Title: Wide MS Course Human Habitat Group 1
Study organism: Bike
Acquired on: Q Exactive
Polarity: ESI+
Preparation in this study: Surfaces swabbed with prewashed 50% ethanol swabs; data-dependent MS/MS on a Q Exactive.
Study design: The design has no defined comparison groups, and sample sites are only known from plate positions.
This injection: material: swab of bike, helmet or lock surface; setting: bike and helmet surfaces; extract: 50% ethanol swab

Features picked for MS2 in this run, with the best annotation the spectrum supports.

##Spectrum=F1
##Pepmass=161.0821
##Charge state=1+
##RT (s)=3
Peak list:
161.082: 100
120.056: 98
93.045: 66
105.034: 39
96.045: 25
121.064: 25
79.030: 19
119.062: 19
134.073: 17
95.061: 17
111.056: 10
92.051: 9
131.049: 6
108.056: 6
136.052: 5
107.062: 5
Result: Ion formula C8H9N4+; adduct and structure open.
Peaks: 79.030 = C4H3N2+; 93.045 = C5H5N2+; 95.061 = C5H7N2+; 108.056 = C5H6N3+; 120.056 = C6H6N3+; 121.064 = C6H7N3+•; 161.082 = C8H9N4+ (precursor)

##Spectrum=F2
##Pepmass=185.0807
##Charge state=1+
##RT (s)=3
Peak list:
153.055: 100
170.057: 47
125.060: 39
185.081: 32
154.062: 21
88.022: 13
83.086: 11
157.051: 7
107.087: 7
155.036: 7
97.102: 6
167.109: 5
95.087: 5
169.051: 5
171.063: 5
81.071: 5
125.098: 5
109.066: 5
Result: Likely formula C9H12O4 ([M+H]+, ion C9H13O4+).
Peaks: 83.086 = C6H11+; 125.060 = C7H9O2+; 153.055 = C8H9O3+; 154.062 = C8H10O3+•; 170.057 = C8H10O4+•; 185.081 = C9H13O4+ (precursor)

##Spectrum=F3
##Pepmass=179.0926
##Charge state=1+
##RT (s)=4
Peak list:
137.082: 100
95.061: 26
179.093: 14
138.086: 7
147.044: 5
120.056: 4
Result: Ion formula C8H11N4O+; adduct and structure open.
Peaks: 95.061 = C5H7N2+; 120.056 = C6H6N3+; 137.082 = C6H9N4+; 179.093 = C8H11N4O+ (precursor)

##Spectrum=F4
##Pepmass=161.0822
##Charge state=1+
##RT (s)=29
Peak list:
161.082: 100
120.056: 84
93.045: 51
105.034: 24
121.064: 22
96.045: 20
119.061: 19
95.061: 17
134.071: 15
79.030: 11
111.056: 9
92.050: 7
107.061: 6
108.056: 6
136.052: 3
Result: Ion formula C8H9N4+; adduct and structure open.
Peaks: 79.030 = C4H3N2+; 92.050 = C6H6N+; 93.045 = C5H5N2+; 95.061 = C5H7N2+; 107.061 = C6H7N2+; 108.056 = C5H6N3+; 119.061 = C7H7N2+; 120.056 = C6H6N3+; 121.064 = C6H7N3+•; 134.071 = C7H8N3+; 161.082 = C8H9N4+ (precursor)

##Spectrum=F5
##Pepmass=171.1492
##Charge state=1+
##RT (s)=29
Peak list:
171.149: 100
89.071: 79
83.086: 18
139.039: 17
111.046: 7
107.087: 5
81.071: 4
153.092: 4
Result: Likely formula C9H18N2O ([M+H]+, ion C9H19N2O+).
Possible structures for C9H18N2O [M+H]+ (probability): 3-Cyclohexyl-1,1-dimethylurea, CN(C)C(=O)NC1CCCCC1 25%; 1-Cyclohexyl-3-ethylurea, CCNC(=O)NC1CCCCC1 5%; not listed 70%
Peaks: 83.086 = C6H11+; 89.071 = C3H9N2O+; 171.149 = C9H19N2O+ (precursor)

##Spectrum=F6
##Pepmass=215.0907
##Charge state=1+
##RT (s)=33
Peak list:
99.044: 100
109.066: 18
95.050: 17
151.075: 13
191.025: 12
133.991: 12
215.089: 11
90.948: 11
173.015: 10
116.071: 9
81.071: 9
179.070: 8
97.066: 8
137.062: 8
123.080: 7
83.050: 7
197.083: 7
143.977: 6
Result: Ion formula C10H15O5+; adduct and structure open. This ion alone may not settle the call.
Peaks: 81.071 = C6H9+; 83.050 = C5H7O+; 95.050 = C6H7O+; 99.044 = C5H7O2+; 151.075 = C9H11O2+; 179.070 = C10H11O3+; 215.089 = C10H15O5+ (precursor)

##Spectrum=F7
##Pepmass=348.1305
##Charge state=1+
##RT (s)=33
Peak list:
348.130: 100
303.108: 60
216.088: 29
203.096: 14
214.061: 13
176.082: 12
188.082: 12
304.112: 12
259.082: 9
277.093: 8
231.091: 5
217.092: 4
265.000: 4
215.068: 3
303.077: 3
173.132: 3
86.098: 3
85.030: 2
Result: Kinetin Riboside, OCC1OC(n2cnc3c(NCc4ccco4)ncnc32)C(O)C1O or a close isomer (C15H17N5O5, [M+H]+).
Possible structures for C15H17N5O5 [M+H]+ (probability): Kinetin Riboside, OCC1OC(n2cnc3c(NCc4ccco4)ncnc32)C(O)C1O 48%; CC#Cc1nc(N)c2c(C(N)=O)cn(C3OC(CO)C(O)C3O)c2n1 6%; not listed 46%
Peaks: 176.082 = C9H10N3O+; 188.082 = C10H10N3O+; 214.061 = C11H8N3O2+; 216.088 = C10H10N5O+; 259.082 = C12H11N4O3+; 277.093 = C12H13N4O4+; 303.108 = C14H15N4O4+; 348.130 = C15H18N5O5+ (precursor)

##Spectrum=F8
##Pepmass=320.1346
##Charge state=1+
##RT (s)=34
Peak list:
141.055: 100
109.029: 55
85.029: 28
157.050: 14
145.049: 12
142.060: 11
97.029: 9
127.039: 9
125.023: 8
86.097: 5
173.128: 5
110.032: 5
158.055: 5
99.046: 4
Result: Likely formula C13H18O8 ([M+NH4]+, ion C13H22NO8+).
Possible structures for C13H18O8 [M+NH4]+ (probability): Methoxybenzenediol + O-Hex, COc1cc(O)ccc1OC1OC(CO)C(O)C(O)C1O 26%; COc1cc(O)cc(OC2OC(CO)C(O)C(O)C2O)c1 13%; Tachioside, COc1cc(OC2OC(CO)C(O)C(O)C2O)ccc1O 12%; COc1ccc(O)c(OC2OC(CO)C(O)C(O)C2O)c1 7%; COc1c(O)cccc1OC1OC(CO)C(O)C(O)C1O 6%; not listed 36%
Peaks: 85.029 = C4H5O2+; 97.029 = C5H5O2+; 109.029 = C6H5O2+; 125.023 = C6H5O3+; 127.039 = C6H7O3+; 141.055 = C7H9O3+; 145.049 = C6H9O4+; 157.050 = C7H9O4+

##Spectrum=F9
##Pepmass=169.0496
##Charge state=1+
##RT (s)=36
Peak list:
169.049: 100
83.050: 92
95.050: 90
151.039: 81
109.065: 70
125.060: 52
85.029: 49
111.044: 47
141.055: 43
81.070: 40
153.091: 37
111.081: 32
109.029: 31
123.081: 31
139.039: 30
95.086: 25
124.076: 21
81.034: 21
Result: The ion is best explained as C8H9O4+.
Peaks: 81.034 = C5H5O+; 81.070 = C6H9+; 83.050 = C5H7O+; 85.029 = C4H5O2+; 95.050 = C6H7O+; 109.029 = C6H5O2+; 111.044 = C6H7O2+; 125.060 = C7H9O2+; 139.039 = C7H7O3+; 141.055 = C7H9O3+; 151.039 = C8H7O3+; 169.049 = C8H9O4+ (precursor)

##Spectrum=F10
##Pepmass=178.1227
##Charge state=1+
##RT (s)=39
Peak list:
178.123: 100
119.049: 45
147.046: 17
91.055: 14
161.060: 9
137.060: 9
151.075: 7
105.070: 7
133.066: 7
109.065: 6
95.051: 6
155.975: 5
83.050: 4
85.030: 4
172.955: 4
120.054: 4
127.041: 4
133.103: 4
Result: Ion formula C11H16NO+; adduct and structure open.
Peaks: 83.050 = C5H7O+; 91.055 = C7H7+; 105.070 = C8H9+; 109.065 = C7H9O+; 119.049 = C8H7O+; 178.123 = C11H16NO+ (precursor)

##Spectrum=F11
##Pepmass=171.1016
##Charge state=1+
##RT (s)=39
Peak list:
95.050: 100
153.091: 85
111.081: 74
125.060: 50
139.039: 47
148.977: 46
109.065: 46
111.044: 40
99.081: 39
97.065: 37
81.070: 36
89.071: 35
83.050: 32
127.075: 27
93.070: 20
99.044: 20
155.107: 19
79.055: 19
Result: Ion formula C9H15O3+; adduct and structure open.
Peaks: 79.055 = C6H7+; 81.070 = C6H9+; 83.050 = C5H7O+; 93.070 = C7H9+; 95.050 = C6H7O+; 97.065 = C6H9O+; 99.044 = C5H7O2+; 99.081 = C6H11O+; 109.065 = C7H9O+; 111.044 = C6H7O2+; 111.081 = C7H11O+; 125.060 = C7H9O2+; 127.075 = C7H11O2+

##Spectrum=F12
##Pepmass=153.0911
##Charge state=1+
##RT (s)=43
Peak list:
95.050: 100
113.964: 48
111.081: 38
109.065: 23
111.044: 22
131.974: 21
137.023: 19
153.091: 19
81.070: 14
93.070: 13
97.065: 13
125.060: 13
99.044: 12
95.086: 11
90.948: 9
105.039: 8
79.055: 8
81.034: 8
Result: Ion formula C9H13O2+; adduct and structure open. Co-elutes with F11, which gives this ion as a fragment: possibly formed in the source.
Peaks: 79.055 = C6H7+; 81.034 = C5H5O+; 81.070 = C6H9+; 93.070 = C7H9+; 95.050 = C6H7O+; 95.086 = C7H11+; 97.065 = C6H9O+; 99.044 = C5H7O2+; 109.065 = C7H9O+; 111.044 = C6H7O2+; 111.081 = C7H11O+; 125.060 = C7H9O2+

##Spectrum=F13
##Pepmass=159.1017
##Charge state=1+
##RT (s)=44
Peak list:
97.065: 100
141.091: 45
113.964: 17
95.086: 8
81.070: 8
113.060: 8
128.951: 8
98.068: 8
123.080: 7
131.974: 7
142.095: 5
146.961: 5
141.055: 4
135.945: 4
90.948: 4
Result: Likely formula C8H14O3 ([M+H]+, ion C8H15O3+).
Peaks: 81.070 = C6H9+; 95.086 = C7H11+; 97.065 = C6H9O+; 113.060 = C6H9O2+; 141.091 = C8H13O2+

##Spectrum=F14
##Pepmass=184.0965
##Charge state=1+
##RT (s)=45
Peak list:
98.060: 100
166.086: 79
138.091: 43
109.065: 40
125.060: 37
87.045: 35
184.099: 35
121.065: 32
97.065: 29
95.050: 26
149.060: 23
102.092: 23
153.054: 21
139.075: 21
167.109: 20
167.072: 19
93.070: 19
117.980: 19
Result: Ion formula C9H14NO3+; adduct and structure open.
Peaks: 87.045 = C4H7O2+; 93.070 = C7H9+; 95.050 = C6H7O+; 97.065 = C6H9O+; 98.060 = C5H8NO+; 102.092 = C5H12NO+; 109.065 = C7H9O+; 121.065 = C8H9O+; 125.060 = C7H9O2+; 138.091 = C8H12NO+; 139.075 = C8H11O2+; 149.060 = C9H9O2+; 153.054 = C8H9O3+; 166.086 = C9H12NO2+

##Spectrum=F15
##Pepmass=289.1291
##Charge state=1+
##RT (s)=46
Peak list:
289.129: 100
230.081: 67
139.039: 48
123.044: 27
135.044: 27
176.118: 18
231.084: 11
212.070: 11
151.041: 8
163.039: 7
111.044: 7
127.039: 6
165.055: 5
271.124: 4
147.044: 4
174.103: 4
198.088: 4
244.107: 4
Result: Likely formula C14H16N4O3 ([M+H]+, ion C14H17N4O3+).
Peaks: 111.044 = C6H7O2+; 123.044 = C7H7O2+; 127.039 = C6H7O3+; 135.044 = C8H7O2+; 139.039 = C7H7O3+; 147.044 = C9H7O2+; 163.039 = C9H7O3+; 165.055 = C9H9O3+; 174.103 = C10H12N3+; 176.118 = C10H14N3+; 198.088 = C8H12N3O3+; 212.070 = C13H10NO2+; 230.081 = C13H12NO3+; 244.107 = C13H14N3O2+; 289.129 = C14H17N4O3+ (precursor)

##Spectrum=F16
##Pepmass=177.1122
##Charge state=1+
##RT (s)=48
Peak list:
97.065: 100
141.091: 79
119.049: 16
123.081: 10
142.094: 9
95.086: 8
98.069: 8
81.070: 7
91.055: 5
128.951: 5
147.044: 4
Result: Likely formula C8H16O4 ([M+H]+, ion C8H17O4+).
Possible structures for C8H16O4 [M+H]+ (probability): CC(O)C1(O)CCC(O)OC1C (in silico) 18%; 2,3-Dihydropyrenophorolic acid, CC(O)CCC(O)CCC(=O)O 4%; not listed 78%
Peaks: 81.070 = C6H9+; 91.055 = C7H7+; 95.086 = C7H11+; 97.065 = C6H9O+; 141.091 = C8H13O2+

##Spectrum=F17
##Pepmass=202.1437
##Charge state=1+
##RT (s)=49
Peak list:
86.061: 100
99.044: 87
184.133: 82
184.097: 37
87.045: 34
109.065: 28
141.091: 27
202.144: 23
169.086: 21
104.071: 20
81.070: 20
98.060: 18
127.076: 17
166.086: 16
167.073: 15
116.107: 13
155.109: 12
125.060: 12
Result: Likely formula C10H19NO3 ([M+H]+, ion C10H20NO3+).
Peaks: 81.070 = C6H9+; 86.061 = C4H8NO+; 87.045 = C4H7O2+; 98.060 = C5H8NO+; 99.044 = C5H7O2+; 104.071 = C4H10NO2+; 109.065 = C7H9O+; 116.107 = C6H14NO+; 125.060 = C7H9O2+; 127.076 = C7H11O2+; 141.091 = C8H13O2+; 184.133 = C10H18NO2+; 202.144 = C10H20NO3+ (precursor)

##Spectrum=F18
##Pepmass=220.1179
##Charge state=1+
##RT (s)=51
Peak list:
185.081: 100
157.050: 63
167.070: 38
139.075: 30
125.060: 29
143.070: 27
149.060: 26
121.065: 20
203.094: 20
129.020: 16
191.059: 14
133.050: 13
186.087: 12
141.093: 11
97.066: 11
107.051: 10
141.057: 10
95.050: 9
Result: Likely formula C9H14O5 ([M+NH4]+, ion C9H18NO5+).
Peaks: 121.065 = C8H9O+; 125.060 = C7H9O2+; 133.050 = C5H9O4+; 139.075 = C8H11O2+; 143.070 = C7H11O3+; 149.060 = C9H9O2+; 157.050 = C7H9O4+; 167.070 = C9H11O3+; 185.081 = C9H13O4+

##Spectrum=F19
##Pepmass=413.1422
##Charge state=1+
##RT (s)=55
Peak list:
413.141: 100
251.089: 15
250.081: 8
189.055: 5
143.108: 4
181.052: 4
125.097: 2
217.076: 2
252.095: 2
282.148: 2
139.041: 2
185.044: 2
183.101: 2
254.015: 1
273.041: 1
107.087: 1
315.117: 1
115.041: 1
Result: Likely formula C17H26O10 ([M+Na]+, ion C17H26NaO10+).
Possible structures for C17H26O10 [M+Na]+ (probability): COc1cc(CC(O)CO)cc(OC)c1OC1OC(CO)C(O)C(O)C1O 48%; not listed 52%
Peaks: 183.101 = C10H15O3+; 185.044 = C8H9O5+; 189.055 = C11H9O3+; 250.081 = C11H15NaO5+•; 251.089 = C11H16NaO5+; 413.141 = C17H26NaO10+ (precursor)

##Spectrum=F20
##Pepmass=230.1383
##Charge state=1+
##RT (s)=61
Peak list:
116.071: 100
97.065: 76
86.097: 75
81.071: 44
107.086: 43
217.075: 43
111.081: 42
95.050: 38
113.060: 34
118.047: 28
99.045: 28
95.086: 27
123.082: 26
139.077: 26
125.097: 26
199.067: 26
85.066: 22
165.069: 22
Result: Ion formula C11H20NO4+; adduct and structure open.
Peaks: 81.071 = C6H9+; 95.050 = C6H7O+; 95.086 = C7H11+; 97.065 = C6H9O+; 99.045 = C5H7O2+; 107.086 = C8H11+; 111.081 = C7H11O+; 113.060 = C6H9O2+

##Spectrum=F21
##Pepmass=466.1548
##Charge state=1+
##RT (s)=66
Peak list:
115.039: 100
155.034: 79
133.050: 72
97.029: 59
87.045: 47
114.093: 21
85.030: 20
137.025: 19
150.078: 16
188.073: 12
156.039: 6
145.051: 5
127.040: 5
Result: Likely formula C18H24O13 ([M+NH4]+, ion C18H28NO13+).
Possible structures for C18H24O13 [M+NH4]+ (probability): O=C(OC1OC(COC2OCC(O)(CO)C2O)C(O)C(O)C1O)c1ccc(O)c(O)c1 13%; O=C(O)c1ccc(O)c(OC2OC(COC3OCC(O)(CO)C3O)C(O)C(O)C2O)c1 (in silico) 4%; O=C(O)c1ccc(OC2OC(COC3OCC(O)(CO)C3O)C(O)C(O)C2O)c(O)c1 (in silico) 4%; not listed 79%
Peaks: 87.045 = C4H7O2+; 97.029 = C5H5O2+; 115.039 = C5H7O3+; 133.050 = C5H9O4+; 155.034 = C7H7O4+

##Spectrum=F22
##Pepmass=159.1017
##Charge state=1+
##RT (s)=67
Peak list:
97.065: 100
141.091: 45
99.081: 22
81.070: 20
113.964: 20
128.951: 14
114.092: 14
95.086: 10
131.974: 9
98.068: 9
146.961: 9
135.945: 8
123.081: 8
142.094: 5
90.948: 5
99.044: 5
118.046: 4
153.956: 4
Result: Likely formula C8H14O3 ([M+H]+, ion C8H15O3+).
Peaks: 81.070 = C6H9+; 95.086 = C7H11+; 97.065 = C6H9O+; 99.044 = C5H7O2+; 99.081 = C6H11O+; 141.091 = C8H13O2+

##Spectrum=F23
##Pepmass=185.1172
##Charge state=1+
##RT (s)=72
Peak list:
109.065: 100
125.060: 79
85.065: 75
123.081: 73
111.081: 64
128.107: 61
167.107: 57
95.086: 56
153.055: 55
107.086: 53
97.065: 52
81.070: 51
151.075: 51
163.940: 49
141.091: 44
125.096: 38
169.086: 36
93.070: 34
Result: Likely formula C10H16O3 ([M+H]+, ion C10H17O3+).
Peaks: 81.070 = C6H9+; 85.065 = C5H9O+; 93.070 = C7H9+; 95.086 = C7H11+; 97.065 = C6H9O+; 107.086 = C8H11+; 109.065 = C7H9O+; 111.081 = C7H11O+; 125.060 = C7H9O2+; 141.091 = C8H13O2+; 151.075 = C9H11O2+; 167.107 = C10H15O2+; 169.086 = C9H13O3+

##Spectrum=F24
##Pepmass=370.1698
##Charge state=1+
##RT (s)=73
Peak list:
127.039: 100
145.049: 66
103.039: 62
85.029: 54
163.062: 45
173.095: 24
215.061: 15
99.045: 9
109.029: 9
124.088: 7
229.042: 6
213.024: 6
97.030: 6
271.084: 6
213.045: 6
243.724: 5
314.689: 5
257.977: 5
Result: Ion formula C14H28NO10+; adduct and structure open.
Peaks: 85.029 = C4H5O2+; 99.045 = C5H7O2+; 103.039 = C4H7O3+; 109.029 = C6H5O2+; 127.039 = C6H7O3+; 145.049 = C6H9O4+; 163.062 = C9H9NO2+•; 213.024 = C5H9O9+

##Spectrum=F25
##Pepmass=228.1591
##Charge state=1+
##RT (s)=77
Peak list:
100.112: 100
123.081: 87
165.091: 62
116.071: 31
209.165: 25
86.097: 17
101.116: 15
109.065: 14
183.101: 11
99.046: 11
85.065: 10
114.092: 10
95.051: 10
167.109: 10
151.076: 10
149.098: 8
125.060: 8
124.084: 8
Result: Ion formula C12H22NO3+; adduct and structure open.
Peaks: 85.065 = C5H9O+; 86.097 = C5H12N+; 100.112 = C6H14N+; 109.065 = C7H9O+; 114.092 = C6H12NO+; 116.071 = C5H10NO2+; 125.060 = C7H9O2+; 151.076 = C9H11O2+; 165.091 = C10H13O2+; 183.101 = C10H15O3+

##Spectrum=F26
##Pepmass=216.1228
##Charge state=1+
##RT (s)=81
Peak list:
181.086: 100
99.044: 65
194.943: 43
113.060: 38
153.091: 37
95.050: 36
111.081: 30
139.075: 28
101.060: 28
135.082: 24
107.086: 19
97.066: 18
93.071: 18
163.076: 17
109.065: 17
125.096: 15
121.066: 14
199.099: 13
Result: Ion formula C10H18NO4+; adduct and structure open. May be an in-source fragment.
Peaks: 95.050 = C6H7O+; 97.066 = C6H9O+; 99.044 = C5H7O2+; 101.060 = C5H9O2+; 107.086 = C8H11+; 109.065 = C7H9O+; 111.081 = C7H11O+; 113.060 = C6H9O2+; 139.075 = C8H11O2+; 163.076 = C10H11O2+; 181.086 = C10H13O3+

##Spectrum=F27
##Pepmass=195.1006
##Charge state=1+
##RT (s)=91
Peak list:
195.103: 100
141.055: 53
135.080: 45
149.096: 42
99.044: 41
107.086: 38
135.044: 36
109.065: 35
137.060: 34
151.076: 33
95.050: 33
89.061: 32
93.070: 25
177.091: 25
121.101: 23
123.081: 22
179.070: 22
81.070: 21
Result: Ion formula C11H15O3+; adduct and structure open.
Peaks: 81.070 = C6H9+; 93.070 = C7H9+; 95.050 = C6H7O+; 99.044 = C5H7O2+; 107.086 = C8H11+; 109.065 = C7H9O+; 135.044 = C8H7O2+; 137.060 = C8H9O2+; 141.055 = C7H9O3+; 151.076 = C9H11O2+; 177.091 = C11H13O2+; 179.070 = C10H11O3+; 195.103 = C11H15O3+ (precursor)

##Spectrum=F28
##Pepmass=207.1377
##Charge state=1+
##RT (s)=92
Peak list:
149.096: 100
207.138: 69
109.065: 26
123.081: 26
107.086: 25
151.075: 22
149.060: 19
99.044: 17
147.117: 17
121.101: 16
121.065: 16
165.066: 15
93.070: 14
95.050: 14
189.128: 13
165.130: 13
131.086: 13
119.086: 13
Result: Ion formula C13H19O2+; adduct and structure open.
Peaks: 93.070 = C7H9+; 95.050 = C6H7O+; 99.044 = C5H7O2+; 107.086 = C8H11+; 109.065 = C7H9O+; 119.086 = C9H11+; 121.065 = C8H9O+; 131.086 = C10H11+; 147.117 = C11H15+; 149.060 = C9H9O2+; 151.075 = C9H11O2+; 189.128 = C13H17O+; 207.138 = C13H19O2+ (precursor)

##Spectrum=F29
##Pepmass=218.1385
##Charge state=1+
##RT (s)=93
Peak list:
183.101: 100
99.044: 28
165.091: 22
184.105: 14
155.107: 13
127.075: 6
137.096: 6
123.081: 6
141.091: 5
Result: Likely formula C10H16O4 ([M+NH4]+, ion C10H20NO4+).
Possible structures for C10H16O4 [M+NH4]+ (probability): 6,9-dioxo-decanoic acid, CC(=O)CCC(=O)CCCCC(=O)O 18%; not listed 82%
Peaks: 99.044 = C5H7O2+; 127.075 = C7H11O2+; 137.096 = C9H13O+; 141.091 = C8H13O2+; 155.107 = C9H15O2+; 165.091 = C10H13O2+; 183.101 = C10H15O3+
